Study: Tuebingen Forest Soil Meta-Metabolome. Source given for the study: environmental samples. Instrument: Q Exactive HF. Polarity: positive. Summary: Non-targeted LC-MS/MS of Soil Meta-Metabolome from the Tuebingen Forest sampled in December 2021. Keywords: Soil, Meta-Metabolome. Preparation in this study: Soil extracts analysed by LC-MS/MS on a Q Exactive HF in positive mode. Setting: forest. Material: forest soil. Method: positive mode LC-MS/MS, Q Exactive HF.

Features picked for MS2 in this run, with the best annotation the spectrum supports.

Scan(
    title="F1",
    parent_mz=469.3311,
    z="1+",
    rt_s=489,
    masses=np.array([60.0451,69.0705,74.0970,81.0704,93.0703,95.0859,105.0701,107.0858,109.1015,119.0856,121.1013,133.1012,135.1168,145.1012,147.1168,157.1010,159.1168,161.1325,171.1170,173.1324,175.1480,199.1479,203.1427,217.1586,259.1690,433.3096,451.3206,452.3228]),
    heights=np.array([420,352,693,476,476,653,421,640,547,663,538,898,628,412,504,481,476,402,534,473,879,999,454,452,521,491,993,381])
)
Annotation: Ion formula C30H45O4+; adduct and structure open.
Peak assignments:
- 69.0705 C5H9+
- 81.0704 C6H9+
- 93.0703 C7H9+
- 95.0859 C7H11+
- 105.0701 C8H9+
- 107.0858 C8H11+
- 109.1015 C8H13+
- 119.0856 C9H11+
- 175.1480 C13H19+
- 199.1479 C15H19+
- 203.1427 C14H19O+
- 217.1586 C15H21O+
- 259.1690 C17H23O2+
- 433.3096 C30H41O2+ loss of 2 H2O
- 451.3206 C30H43O3+ loss of H2O

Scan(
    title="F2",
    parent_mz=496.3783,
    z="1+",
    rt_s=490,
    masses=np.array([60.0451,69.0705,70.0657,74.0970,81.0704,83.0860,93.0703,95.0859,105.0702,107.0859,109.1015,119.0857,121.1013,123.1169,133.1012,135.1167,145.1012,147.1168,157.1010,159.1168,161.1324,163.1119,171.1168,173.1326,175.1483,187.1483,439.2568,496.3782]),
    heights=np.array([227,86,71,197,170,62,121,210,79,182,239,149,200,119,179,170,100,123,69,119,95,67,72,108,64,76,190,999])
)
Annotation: Ion formula C32H50NO3+; adduct and structure open. Class: Prenol lipids.
Peak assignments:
- 60.0451 C2H6NO+
- 69.0705 C5H9+
- 70.0657 C4H8N+
- 74.0970 C4H12N+
- 81.0704 C6H9+
- 83.0860 C6H11+
- 93.0703 C7H9+
- 95.0859 C7H11+
- 105.0702 C8H9+
- 107.0859 C8H11+
- 109.1015 C8H13+
- 119.0857 C9H11+
- 163.1119 C11H15O+
- 175.1483 C13H19+
- 187.1483 C14H19+
- 496.3782 C32H50NO3+ (precursor)

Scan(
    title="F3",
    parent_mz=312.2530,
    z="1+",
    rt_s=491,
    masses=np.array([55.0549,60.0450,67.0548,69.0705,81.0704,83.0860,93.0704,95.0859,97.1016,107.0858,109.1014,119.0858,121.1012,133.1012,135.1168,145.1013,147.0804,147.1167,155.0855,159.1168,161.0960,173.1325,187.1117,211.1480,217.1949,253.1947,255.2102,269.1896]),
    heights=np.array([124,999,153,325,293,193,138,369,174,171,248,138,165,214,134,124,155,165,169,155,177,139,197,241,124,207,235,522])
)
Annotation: Ion formula C18H34NO3+; adduct and structure open.
Peak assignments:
- 55.0549 C4H7+
- 60.0450 C2H6NO+
- 67.0548 C5H7+
- 69.0705 C5H9+
- 81.0704 C6H9+
- 83.0860 C6H11+
- 93.0704 C7H9+
- 95.0859 C7H11+
- 97.1016 C7H13+
- 107.0858 C8H11+
- 109.1014 C8H13+
- 119.0858 C9H11+
- 147.0804 C10H11O+
- 155.0855 C12H11+
- 161.0960 C11H13O+
- 217.1949 C16H25+ loss of C2H9NO3

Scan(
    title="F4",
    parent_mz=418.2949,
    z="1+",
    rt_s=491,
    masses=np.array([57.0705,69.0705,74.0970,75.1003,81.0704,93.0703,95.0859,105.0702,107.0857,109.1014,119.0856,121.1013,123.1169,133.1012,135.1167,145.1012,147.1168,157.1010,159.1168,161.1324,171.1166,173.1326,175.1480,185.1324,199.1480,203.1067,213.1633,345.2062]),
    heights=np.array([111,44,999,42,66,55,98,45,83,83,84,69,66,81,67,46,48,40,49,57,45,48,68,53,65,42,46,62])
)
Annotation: Ion formula C25H40NO4+; adduct and structure open. Class: Prenol lipids.
Peak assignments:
- 57.0705 C4H9+
- 69.0705 C5H9+
- 81.0704 C6H9+
- 93.0703 C7H9+
- 95.0859 C7H11+
- 105.0702 C8H9+
- 107.0857 C8H11+
- 109.1014 C8H13+
- 119.0856 C9H11+
- 175.1480 C13H19+
- 199.1480 C15H19+
- 203.1067 C13H15O2+
- 213.1633 C16H21+
- 345.2062 C21H29O4+ loss of C4H11N

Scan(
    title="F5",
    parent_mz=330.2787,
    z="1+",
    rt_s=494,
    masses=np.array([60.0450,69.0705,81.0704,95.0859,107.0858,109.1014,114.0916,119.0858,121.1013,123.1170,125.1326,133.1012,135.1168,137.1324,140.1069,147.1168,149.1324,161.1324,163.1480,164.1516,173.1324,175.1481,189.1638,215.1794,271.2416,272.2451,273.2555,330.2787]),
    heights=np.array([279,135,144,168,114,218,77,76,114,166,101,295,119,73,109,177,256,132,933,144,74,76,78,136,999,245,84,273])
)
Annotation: Ion formula C22H36NO+; adduct and structure open. Class: Prenol lipids.
Peak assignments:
- 60.0450 C2H6NO+
- 69.0705 C5H9+
- 81.0704 C6H9+
- 95.0859 C7H11+
- 107.0858 C8H11+
- 109.1014 C8H13+
- 114.0916 C6H12NO+
- 119.0858 C9H11+
- 125.1326 C9H17+
- 137.1324 C10H17+
- 140.1069 C8H14NO+
- 163.1480 C12H19+
- 175.1481 C13H19+
- 189.1638 C14H21+
- 215.1794 C16H23+
- 271.2416 C20H31+ loss of C2H5NO
- 330.2787 C22H36NO+ (precursor)

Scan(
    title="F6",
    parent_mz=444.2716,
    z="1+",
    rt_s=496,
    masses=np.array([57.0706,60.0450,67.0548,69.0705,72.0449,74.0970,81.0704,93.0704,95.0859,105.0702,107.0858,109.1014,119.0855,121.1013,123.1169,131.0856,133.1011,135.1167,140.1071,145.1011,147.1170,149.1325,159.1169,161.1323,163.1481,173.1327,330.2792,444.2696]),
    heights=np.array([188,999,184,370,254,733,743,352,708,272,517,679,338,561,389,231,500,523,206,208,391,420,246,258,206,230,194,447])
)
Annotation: Ion formula C24H39NNaO5+; adduct and structure open. Another ion of the same compound would help confirm this.
Peak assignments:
- 57.0706 C4H9+
- 60.0450 C2H6NO+
- 67.0548 C5H7+
- 69.0705 C5H9+
- 72.0449 C3H6NO+
- 74.0970 C4H12N+
- 81.0704 C6H9+
- 93.0704 C7H9+
- 95.0859 C7H11+
- 105.0702 C8H9+
- 107.0858 C8H11+
- 109.1014 C8H13+
- 119.0855 C9H11+
- 140.1071 C8H14NO+
- 163.1481 C12H19+
- 330.2792 C22H36NO+
- 444.2696 C24H39NNaO5+ (precursor)

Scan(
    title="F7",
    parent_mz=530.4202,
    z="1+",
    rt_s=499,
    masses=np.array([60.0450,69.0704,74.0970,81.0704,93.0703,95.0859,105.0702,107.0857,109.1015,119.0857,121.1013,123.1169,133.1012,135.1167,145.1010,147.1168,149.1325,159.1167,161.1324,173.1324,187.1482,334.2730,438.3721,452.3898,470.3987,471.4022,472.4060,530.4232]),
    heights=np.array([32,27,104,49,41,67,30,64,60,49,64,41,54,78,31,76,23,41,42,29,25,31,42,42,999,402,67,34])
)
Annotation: Ion formula C33H56NO4+; adduct and structure open.
Peak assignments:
- 81.0704 C6H9+
- 93.0703 C7H9+
- 95.0859 C7H11+
- 107.0857 C8H11+
- 109.1015 C8H13+
- 119.0857 C9H11+
- 452.3898 C31H50NO+ loss of C2H6O3
- 470.3987 C31H52NO2+ loss of C2H4O2
- 530.4232 C33H56NO4+ (precursor)

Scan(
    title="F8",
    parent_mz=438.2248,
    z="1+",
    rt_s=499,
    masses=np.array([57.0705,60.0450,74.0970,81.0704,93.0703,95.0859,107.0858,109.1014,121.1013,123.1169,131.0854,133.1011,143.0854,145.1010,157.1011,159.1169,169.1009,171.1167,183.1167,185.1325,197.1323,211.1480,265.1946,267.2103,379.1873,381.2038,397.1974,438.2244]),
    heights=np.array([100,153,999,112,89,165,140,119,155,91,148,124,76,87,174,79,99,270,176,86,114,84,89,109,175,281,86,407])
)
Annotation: Ion formula C24H33NNaO5+; adduct and structure open. Another ion of the same compound would help confirm this.
Peak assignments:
- 57.0705 C4H9+
- 60.0450 C2H6NO+
- 74.0970 C4H12N+
- 81.0704 C6H9+
- 93.0703 C7H9+
- 95.0859 C7H11+
- 107.0858 C8H11+
- 109.1014 C8H13+
- 143.0854 C11H11+
- 169.1009 C13H13+
- 183.1167 C14H15+
- 197.1323 C15H17+
- 211.1480 C16H19+
- 265.1946 C20H25+
- 267.2103 C20H27+
- 379.1873 C22H28NaO4+ loss of C2H5NO
- 381.2038 C22H30NaO4+ loss of C2H3NO
- 438.2244 C24H33NNaO5+ (precursor)

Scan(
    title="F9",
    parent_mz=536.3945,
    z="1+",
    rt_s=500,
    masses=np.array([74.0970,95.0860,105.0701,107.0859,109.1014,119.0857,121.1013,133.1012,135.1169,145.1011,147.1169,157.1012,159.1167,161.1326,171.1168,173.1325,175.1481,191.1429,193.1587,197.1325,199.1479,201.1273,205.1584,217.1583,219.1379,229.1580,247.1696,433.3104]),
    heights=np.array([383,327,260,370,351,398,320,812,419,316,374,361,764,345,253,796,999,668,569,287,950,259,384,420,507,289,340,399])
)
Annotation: Ion formula probably C31H54NO6+.
Peak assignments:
- 95.0860 C7H11+
- 105.0701 C8H9+
- 107.0859 C8H11+
- 109.1014 C8H13+
- 119.0857 C9H11+
- 175.1481 C13H19+
- 191.1429 C13H19O+
- 193.1587 C13H21O+
- 197.1325 C15H17+
- 199.1479 C15H19+
- 201.1273 C14H17O+
- 205.1584 C14H21O+
- 217.1583 C15H21O+
- 219.1379 C14H19O2+
- 229.1580 C16H21O+
- 247.1696 C16H23O2+
- 433.3104 C30H41O2+

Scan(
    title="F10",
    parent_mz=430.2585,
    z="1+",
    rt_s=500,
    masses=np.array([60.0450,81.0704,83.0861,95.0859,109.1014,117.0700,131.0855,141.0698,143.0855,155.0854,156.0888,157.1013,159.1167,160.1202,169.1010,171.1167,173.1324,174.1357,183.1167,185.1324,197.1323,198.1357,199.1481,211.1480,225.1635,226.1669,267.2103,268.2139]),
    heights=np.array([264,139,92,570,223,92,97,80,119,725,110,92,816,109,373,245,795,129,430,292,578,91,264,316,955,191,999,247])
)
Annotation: Ion formula probably C25H36NO5+.
Peak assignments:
- 60.0450 C2H6NO+
- 81.0704 C6H9+
- 83.0861 C6H11+
- 95.0859 C7H11+
- 109.1014 C8H13+
- 117.0700 C9H9+
- 141.0698 C11H9+
- 143.0855 C11H11+
- 155.0854 C12H11+
- 169.1010 C13H13+
- 183.1167 C14H15+
- 197.1323 C15H17+
- 199.1481 C15H19+
- 211.1480 C16H19+
- 225.1635 C17H21+
- 267.2103 C20H27+

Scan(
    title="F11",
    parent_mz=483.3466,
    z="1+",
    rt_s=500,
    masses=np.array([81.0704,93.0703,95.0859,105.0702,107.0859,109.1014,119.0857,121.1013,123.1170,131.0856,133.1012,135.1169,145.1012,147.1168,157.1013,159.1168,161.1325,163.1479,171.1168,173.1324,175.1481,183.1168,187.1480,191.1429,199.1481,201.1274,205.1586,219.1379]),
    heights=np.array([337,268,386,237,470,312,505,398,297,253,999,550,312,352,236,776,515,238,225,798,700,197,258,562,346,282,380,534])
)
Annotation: Ion formula C31H47O4+; adduct and structure open.
Peak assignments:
- 81.0704 C6H9+
- 93.0703 C7H9+
- 95.0859 C7H11+
- 105.0702 C8H9+
- 107.0859 C8H11+
- 109.1014 C8H13+
- 119.0857 C9H11+
- 163.1479 C12H19+
- 175.1481 C13H19+
- 183.1168 C14H15+
- 187.1480 C14H19+
- 191.1429 C13H19O+
- 199.1481 C15H19+
- 201.1274 C14H17O+
- 205.1586 C14H21O+
- 219.1379 C14H19O2+

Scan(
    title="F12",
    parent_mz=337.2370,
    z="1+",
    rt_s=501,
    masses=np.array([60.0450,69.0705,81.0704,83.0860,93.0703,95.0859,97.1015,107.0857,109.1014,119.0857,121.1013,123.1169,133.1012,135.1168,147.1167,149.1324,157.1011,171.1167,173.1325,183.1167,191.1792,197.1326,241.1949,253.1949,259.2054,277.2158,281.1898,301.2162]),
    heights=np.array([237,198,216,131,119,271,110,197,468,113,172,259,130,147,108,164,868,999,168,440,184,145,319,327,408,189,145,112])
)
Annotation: Ion formula C20H33O4+; adduct and structure open.
Peak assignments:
- 69.0705 C5H9+
- 81.0704 C6H9+
- 83.0860 C6H11+
- 93.0703 C7H9+
- 95.0859 C7H11+
- 97.1015 C7H13+
- 107.0857 C8H11+
- 109.1014 C8H13+
- 119.0857 C9H11+
- 183.1167 C14H15+
- 191.1792 C14H23+
- 241.1949 C18H25+ loss of C2H8O4
- 253.1949 C19H25+ loss of CH8O4
- 259.2054 C18H27O+ loss of C2H6O3
- 277.2158 C18H29O2+ loss of C2H4O2
- 301.2162 C20H29O2+ loss of 2 H2O

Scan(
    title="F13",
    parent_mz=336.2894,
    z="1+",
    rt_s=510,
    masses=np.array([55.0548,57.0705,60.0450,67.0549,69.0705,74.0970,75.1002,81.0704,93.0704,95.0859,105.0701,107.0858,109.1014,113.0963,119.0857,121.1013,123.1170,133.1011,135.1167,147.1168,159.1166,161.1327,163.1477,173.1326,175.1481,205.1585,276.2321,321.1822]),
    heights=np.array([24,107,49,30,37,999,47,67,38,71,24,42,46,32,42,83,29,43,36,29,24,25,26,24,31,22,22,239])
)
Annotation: Ion formula C21H38NO2+; adduct and structure open.
Peak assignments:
- 57.0705 C4H9+
- 81.0704 C6H9+
- 95.0859 C7H11+
- 107.0858 C8H11+
- 109.1014 C8H13+
- 119.0857 C9H11+

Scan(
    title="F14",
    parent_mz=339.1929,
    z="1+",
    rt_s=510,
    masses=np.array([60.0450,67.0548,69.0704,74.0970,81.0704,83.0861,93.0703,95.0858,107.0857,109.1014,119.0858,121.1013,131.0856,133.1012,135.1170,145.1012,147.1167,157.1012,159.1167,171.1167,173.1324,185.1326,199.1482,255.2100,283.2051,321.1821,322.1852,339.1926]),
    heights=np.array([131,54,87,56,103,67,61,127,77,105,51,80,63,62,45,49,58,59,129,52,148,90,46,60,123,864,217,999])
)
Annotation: Ion C20H28NaO3+, likely [M+Na]+ of C20H28O3; structure open.
Peak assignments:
- 67.0548 C5H7+
- 69.0704 C5H9+
- 81.0704 C6H9+
- 83.0861 C6H11+
- 93.0703 C7H9+
- 95.0858 C7H11+
- 107.0857 C8H11+
- 109.1014 C8H13+
- 119.0858 C9H11+
- 199.1482 C15H19+
- 255.2100 C19H27+ loss of CHNaO3
- 321.1821 C20H26NaO2+ loss of H2O
- 339.1926 C20H28NaO3+ (precursor)
Structure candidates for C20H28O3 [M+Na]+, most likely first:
- CC(C)(O)c1ccc2c(c1)CCC1C(C)(C(=O)O)CCCC21C: 0.18
- CC1CCC2CC3=C(C(=O)O)C(C=O)CC31C2(C)C1CCCC1: 0.06
- CC(C)c1ccc2c(c1)C(O)CC1C(C)(C(=O)O)CCCC21C: 0.04
- none of these: 0.72

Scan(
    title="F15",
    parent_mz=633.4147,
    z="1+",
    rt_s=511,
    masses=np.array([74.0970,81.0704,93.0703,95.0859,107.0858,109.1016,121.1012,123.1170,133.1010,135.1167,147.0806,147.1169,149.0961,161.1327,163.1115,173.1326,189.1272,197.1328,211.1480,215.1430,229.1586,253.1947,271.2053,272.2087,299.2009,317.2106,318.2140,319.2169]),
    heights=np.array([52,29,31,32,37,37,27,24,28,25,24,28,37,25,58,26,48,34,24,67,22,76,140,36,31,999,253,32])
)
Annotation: Ion formula C40H57O6+; adduct and structure open. Class: Prenol lipids.
Peak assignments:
- 163.1115 C11H15O+
- 189.1272 C13H17O+
- 215.1430 C15H19O+
- 253.1947 C19H25+
- 271.2053 C19H27O+
- 317.2106 C20H29O3+

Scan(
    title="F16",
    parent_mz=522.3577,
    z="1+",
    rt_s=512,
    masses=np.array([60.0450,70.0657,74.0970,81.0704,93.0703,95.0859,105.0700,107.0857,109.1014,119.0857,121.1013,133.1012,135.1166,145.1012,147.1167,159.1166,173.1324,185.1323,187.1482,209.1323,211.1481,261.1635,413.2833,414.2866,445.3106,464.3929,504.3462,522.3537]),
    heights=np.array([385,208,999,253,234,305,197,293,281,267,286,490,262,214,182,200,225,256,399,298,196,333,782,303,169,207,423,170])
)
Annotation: Level 4: C33H48NO4+.
Peak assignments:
- 60.0450 C2H6NO+
- 70.0657 C4H8N+
- 74.0970 C4H12N+
- 81.0704 C6H9+
- 93.0703 C7H9+
- 95.0859 C7H11+
- 105.0700 C8H9+
- 107.0857 C8H11+
- 109.1014 C8H13+
- 119.0857 C9H11+
- 187.1482 C14H19+
- 209.1323 C16H17+
- 211.1481 C16H19+
- 261.1635 C20H21+
- 413.2833 C30H37O+
- 445.3106 C31H41O2+ loss of C2H7NO2
- 522.3537 C33H48NO4+ (precursor)

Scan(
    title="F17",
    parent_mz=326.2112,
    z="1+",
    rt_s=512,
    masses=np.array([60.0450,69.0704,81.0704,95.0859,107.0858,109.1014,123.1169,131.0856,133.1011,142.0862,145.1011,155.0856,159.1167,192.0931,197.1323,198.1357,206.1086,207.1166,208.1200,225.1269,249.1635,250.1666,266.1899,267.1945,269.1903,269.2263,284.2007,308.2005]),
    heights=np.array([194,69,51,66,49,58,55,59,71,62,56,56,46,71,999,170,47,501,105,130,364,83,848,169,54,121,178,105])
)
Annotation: Ion C21H28NO2+, likely [M+H]+ of C21H27NO2; structure open.
Peak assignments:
- 60.0450 C2H6NO+
- 69.0704 C5H9+
- 81.0704 C6H9+
- 95.0859 C7H11+
- 107.0858 C8H11+
- 109.1014 C8H13+
- 142.0862 C7H12NO2+
- 155.0856 C12H11+
- 197.1323 C15H17+
- 207.1166 C16H15+
- 225.1269 C16H17O+
- 249.1635 C19H21+ loss of C2H7NO2
- 266.1899 C19H24N+ loss of C2H4O2
- 269.1903 C19H25O+ loss of C2H3NO
- 284.2007 C19H26NO+ loss of C2H2O
- 308.2005 C21H26NO+ loss of H2O

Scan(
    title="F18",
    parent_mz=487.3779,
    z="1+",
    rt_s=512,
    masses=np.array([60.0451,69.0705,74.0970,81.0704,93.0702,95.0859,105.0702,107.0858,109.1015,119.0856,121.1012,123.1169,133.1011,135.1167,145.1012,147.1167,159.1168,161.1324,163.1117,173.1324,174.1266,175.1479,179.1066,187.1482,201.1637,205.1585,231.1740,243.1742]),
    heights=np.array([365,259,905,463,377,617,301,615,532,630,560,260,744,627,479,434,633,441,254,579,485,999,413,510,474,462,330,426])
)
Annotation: Ion formula C31H51O4+; adduct and structure open. Class: Prenol lipids.
Peak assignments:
- 69.0705 C5H9+
- 81.0704 C6H9+
- 93.0702 C7H9+
- 95.0859 C7H11+
- 105.0702 C8H9+
- 107.0858 C8H11+
- 109.1015 C8H13+
- 119.0856 C9H11+
- 163.1117 C11H15O+
- 175.1479 C13H19+
- 179.1066 C11H15O2+
- 187.1482 C14H19+
- 201.1637 C15H21+
- 205.1585 C14H21O+
- 231.1740 C16H23O+
- 243.1742 C17H23O+

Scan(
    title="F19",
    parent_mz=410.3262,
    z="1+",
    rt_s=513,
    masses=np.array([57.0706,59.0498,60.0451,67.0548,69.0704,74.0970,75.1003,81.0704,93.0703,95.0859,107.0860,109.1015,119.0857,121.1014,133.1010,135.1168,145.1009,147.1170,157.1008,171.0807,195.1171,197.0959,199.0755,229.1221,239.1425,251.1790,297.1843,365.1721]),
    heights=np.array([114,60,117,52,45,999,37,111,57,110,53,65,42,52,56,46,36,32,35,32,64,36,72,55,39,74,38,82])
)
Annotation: Ion formula C24H44NO4+; adduct and structure open.
Peak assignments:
- 57.0706 C4H9+
- 59.0498 C3H7O+
- 67.0548 C5H7+
- 69.0704 C5H9+
- 81.0704 C6H9+
- 93.0703 C7H9+
- 95.0859 C7H11+
- 107.0860 C8H11+
- 109.1015 C8H13+
- 119.0857 C9H11+
- 195.1171 C15H15+

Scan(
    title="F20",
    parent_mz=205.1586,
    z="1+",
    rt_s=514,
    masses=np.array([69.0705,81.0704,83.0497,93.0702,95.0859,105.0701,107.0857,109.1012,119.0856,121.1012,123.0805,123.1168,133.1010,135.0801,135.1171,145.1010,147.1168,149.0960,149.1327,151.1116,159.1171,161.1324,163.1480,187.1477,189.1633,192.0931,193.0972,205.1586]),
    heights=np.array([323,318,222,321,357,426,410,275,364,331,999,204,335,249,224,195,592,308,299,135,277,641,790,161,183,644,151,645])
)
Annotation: Ion formula C14H21O+; adduct and structure open. May be an in-source fragment of F18.
Peak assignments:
- 69.0705 C5H9+
- 81.0704 C6H9+
- 83.0497 C5H7O+
- 93.0702 C7H9+
- 95.0859 C7H11+
- 105.0701 C8H9+
- 107.0857 C8H11+ loss of C6H10O
- 109.1012 C8H13+ loss of C6H8O
- 119.0856 C9H11+ loss of C5H10O
- 123.0805 C8H11O+ loss of C6H10
- 135.0801 C9H11O+ loss of C5H10
- 149.0960 C10H13O+ loss of C4H8
- 151.1116 C10H15O+ loss of C4H6
- 163.1480 C12H19+ loss of C2H2O
- 187.1477 C14H19+ loss of H2O
- 205.1586 C14H21O+ (precursor)
